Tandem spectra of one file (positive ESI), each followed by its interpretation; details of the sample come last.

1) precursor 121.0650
(77.0378 4) "C6H5+"
(81.0328 1)
(84.9599 1)
(91.0536 11) "C7H7+"
(93.0697 13) "C7H9+"
(94.0741 1)
(95.0475 1)
(103.0540 19) "C8H7+"
(104.0552 1)
(121.0651 100) "C8H9O+ precursor"
Interpretation: The ion is C8H9O+. Eluted at 34 s.

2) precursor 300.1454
(93.0697 3)
(121.0647 49) "C8H9O+"
(122.0679 4)
(264.1227 5) "C14H18NO4+"
(282.1347 100) "C14H20NO5+"
(283.1385 15)
(300.1451 21) "C14H22NO6+ precursor"
Interpretation: C14H22NO6+; most likely C14H21NO6 as [M+H]+. No structure assigned. Eluted at 37 s.
Ranked candidates for C14H21NO6 [M+H]+: Oc1ccc(CCNCC2(O)OCC(O)C(O)C2O)cc1 (in silico): 0.06 | OCC1OC(O)(CNCCc2ccc(O)cc2)C(O)C1O (in silico): 0.05 | not listed: 0.89

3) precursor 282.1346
(84.9601 7)
(86.0963 8) "C5H12N+"
(93.0727 10)
(103.0558 9)
(106.0655 9) "C7H8N+"
(121.0653 100) "C8H9O+"
(122.0678 24)
(136.0626 11)
(144.0990 7)
(145.0464 7)
(149.0219 12)
(149.1330 7) "C11H17+"
(150.0941 16)
(153.9515 7)
(191.0256 8)
(196.9830 7)
(204.1075 7)
(255.0151 7)
(262.1396 13)
(264.1277 7)
(266.1428 12)
(282.1340 83) "C14H20NO5+ precursor"
Interpretation: The ion is C14H20NO5+. Eluted at 42 s.

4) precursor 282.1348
(83.0399 5)
(84.9587 5)
(93.0691 6) "C7H9+"
(103.0538 5) "C8H7+"
(104.0563 4)
(116.9644 5)
(118.0876 5)
(121.0423 7)
(121.0648 100) "C8H9O+"
(122.0664 10)
(139.0531 5)
(142.1260 6)
(150.0882 9)
(174.9867 5)
(177.0894 6)
(226.9910 6)
(234.0963 8)
(255.0156 8)
(264.0827 5)
(264.1252 5)
(280.1077 10)
(282.1351 84) "C14H20NO5+ precursor"
Interpretation: The ion is C14H20NO5+. Eluted at 43 s.

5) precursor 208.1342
(84.9588 15)
(91.0544 11) "C7H7+"
(99.0156 5)
(103.0557 5)
(105.0337 16) "C7H5O+"
(118.9443 5)
(121.0375 5)
(121.0653 100) "C8H9O+"
(125.9887 7)
(129.0510 8)
(135.9430 6)
(136.9584 6)
(140.1067 8) "C8H14NO+"
(145.0143 7)
(149.0599 24) "C9H9O2+"
(150.1265 5)
(174.0512 9)
(179.0250 7)
(181.0469 9)
(184.9455 6)
(190.9606 5)
(208.1378 34)
Interpretation: The ion is C12H18NO2+. Eluted at 56 s.

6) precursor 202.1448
(84.9596 6)
(85.0861 10)
(86.0974 13) "C5H12N+"
(87.0669 6)
(88.0749 14) "C4H10NO+"
(97.9687 7)
(117.9605 7)
(118.9433 23)
(128.9330 6)
(132.1046 6)
(136.9560 7)
(147.0035 7)
(156.1388 100) "C9H18NO+"
(157.1381 12)
(158.1192 6)
(159.9717 18)
(172.9546 6)
(173.0079 8)
(174.0087 6)
(179.0095 7)
(180.0930 9)
(202.1447 51) "C10H20NO3+ precursor"
Interpretation: The ion is C10H20NO3+. Class: Carboxylic acids and derivatives. Eluted at 59 s.

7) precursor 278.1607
(86.0959 14) "C5H12N+"
(87.0309 12)
(88.0404 8) "C3H6NO2+"
(98.0963 11) "C6H12N+"
(128.1069 10) "C7H14NO+"
(129.0536 3)
(132.1044 4)
(136.0627 5)
(140.1093 5)
(144.1002 5)
(145.0734 16)
(156.1005 8)
(178.1233 3)
(196.1346 6)
(214.1448 60) "C11H20NO3+"
(215.1485 9)
(232.1558 18)
(233.1557 4)
(242.1410 43)
(243.1432 8)
(260.1505 100) "C12H22NO5+"
(261.1552 14)
Interpretation: C12H24NO6+; most likely C12H23NO6 as [M+H]+. No structure assigned. Eluted at 65 s.

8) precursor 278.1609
(86.0962 16) "C5H12N+"
(87.0307 10)
(88.0395 7) "C3H6NO2+"
(98.0974 4) "C6H12N+"
(128.1077 10) "C7H14NO+"
(132.1027 3)
(136.0613 6) "C4H10NO4+"
(140.1074 8) "C8H14NO+"
(144.1028 4) "C7H14NO2+"
(145.0738 18)
(156.1013 6) "C8H14NO2+"
(196.1339 5) "C11H18NO2+"
(214.1448 70) "C11H20NO3+"
(215.1493 9)
(230.1397 4)
(232.1553 18) "C11H22NO4+"
(233.1612 4)
(242.1400 43) "C12H20NO4+"
(243.1430 6)
(260.1506 100) "C12H22NO5+"
(261.1512 21)
(278.1637 5)
Interpretation: C12H24NO6+; most likely C12H23NO6 as [M+H]+. No structure assigned. Eluted at 66 s.

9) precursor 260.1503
(81.0322 12)
(84.0803 24) "C5H10N+"
(86.0970 20) "C5H12N+"
(87.0306 15)
(88.0396 20) "C3H6NO2+"
(98.0593 13) "C5H8NO+"
(113.0590 14) "C6H9O2+"
(128.1049 13)
(132.1046 14)
(140.1073 12) "C8H14NO+"
(145.0764 22)
(150.1105 16)
(154.0876 14)
(156.1019 37) "C8H14NO2+"
(157.1036 13)
(196.1383 17)
(197.1392 13)
(214.1444 100) "C11H20NO3+"
(215.1484 17)
(242.1381 75) "C12H20NO4+"
(243.1404 15)
(260.1501 60) "C12H22NO5+ precursor"
Interpretation: The ion is C12H22NO5+. Class: Carboxylic acids and derivatives. Eluted at 66 s.

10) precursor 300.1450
(103.0565 3)
(121.0649 51) "C8H9O+"
(122.0682 4)
(150.0924 5) "C9H12NO+"
(162.0766 5) "C6H12NO4+"
(264.1246 5)
(282.1348 100) "C14H20NO5+"
(283.1374 13)
(300.1453 19) "C14H22NO6+ precursor"
Interpretation: C14H22NO6+; most likely C14H21NO6 as [M+H]+. No structure assigned. Eluted at 67 s.
Ranked candidates for C14H21NO6 [M+H]+: Oc1ccc(CCNCC2(O)OCC(O)C(O)C2O)cc1 (in silico): 0.06 | OCC1OC(O)(CNCCc2ccc(O)cc2)C(O)C1O (in silico): 0.05 | not listed: 0.89

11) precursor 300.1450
(93.0697 6) "C7H9+"
(121.0649 100) "C8H9O+"
(144.0670 5)
(282.1350 93) "C14H20NO5+"
(283.1360 21)
(284.1445 4)
(300.1479 17) "C14H22NO6+ precursor"
Interpretation: C14H22NO6+; most likely C14H21NO6 as [M+H]+. No structure assigned. Eluted at 69 s.
Ranked candidates for C14H21NO6 [M+H]+: Oc1ccc(CCNCC2(O)OCC(O)C(O)C2O)cc1 (in silico): 0.06 | OCC1OC(O)(CNCCc2ccc(O)cc2)C(O)C1O (in silico): 0.05 | not listed: 0.89

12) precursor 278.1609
(86.0958 7) "C5H12N+"
(87.0303 4)
(98.0972 4)
(128.1068 4)
(145.0740 13)
(196.1333 4) "C11H18NO2+"
(214.1453 44)
(215.1482 4)
(232.1558 15)
(242.1397 32) "C12H20NO4+"
(243.1421 6)
(260.1504 100) "C12H22NO5+"
(261.1543 15)
(278.1625 4) "C12H24NO6+ precursor"
Interpretation: C12H24NO6+; most likely C12H23NO6 as [M+H]+. No structure assigned. Eluted at 70 s.

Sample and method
Organism or sample type: Homo sapiens
Instrument: maXis
Treatment: antibiotic use: <1 week
Cesarean delivery: No
Extract: 90% ethanol
Material: stool
Clinical group: rotavirus vaccine non-responder
Dataset: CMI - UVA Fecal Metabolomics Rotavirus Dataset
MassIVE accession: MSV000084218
